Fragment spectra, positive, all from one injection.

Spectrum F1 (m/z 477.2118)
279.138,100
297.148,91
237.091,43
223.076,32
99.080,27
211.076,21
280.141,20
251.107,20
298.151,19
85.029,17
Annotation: Likely formula C25H32O9 ([M+H]+, ion C25H33O9+). Eluted at 2.3 min.
Peak assignments: 297.148: C19H21O3+ | 279.138: C19H19O2+ | 251.107: C17H15O2+ | 237.091: C16H13O2+ | 223.076: C15H11O2+ | 211.076: C14H11O2+ | 99.080: C6H11O+ | 85.029: C4H5O2+

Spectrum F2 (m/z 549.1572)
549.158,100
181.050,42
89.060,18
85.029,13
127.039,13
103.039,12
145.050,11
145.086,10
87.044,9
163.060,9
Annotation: Likely formula C24H30O13 ([M+Na]+, ion C24H30NaO13+). Eluted at 2.4 min.
Peak assignments: 549.158: C24H30NaO13+ (precursor) | 181.050: C9H9O4+ | 163.060: C6H11O5+ | 145.086: C7H13O3+ | 145.050: C6H9O4+ | 127.039: C6H7O3+ | 103.039: C4H7O3+ | 89.060: C4H9O2+ | 87.044: C4H7O2+ | 85.029: C4H5O2+

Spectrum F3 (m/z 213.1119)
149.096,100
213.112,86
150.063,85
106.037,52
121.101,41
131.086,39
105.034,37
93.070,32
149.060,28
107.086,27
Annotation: Ion formula C11H17O4+; adduct and structure open. May be an in-source fragment. Eluted at 2.4 min.
Peak assignments: 213.112: C11H17O4+ (precursor) | 149.096: C10H13O+ (CH2O2 + H2O lost) | 149.060: C9H9O2+ (C2H8O2 lost) | 131.086: C10H11+ (CH6O4 lost) | 121.101: C9H13+ (C2H4O4 lost) | 107.086: C8H11+ | 105.034: C7H5O+ | 93.070: C7H9+

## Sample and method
Organism: Homo sapiens
Acquired on: Q Exactive
Material: oral cavity swab
Method: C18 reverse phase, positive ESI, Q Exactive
Time: day 3
Extract: ethanol-water (9:1)
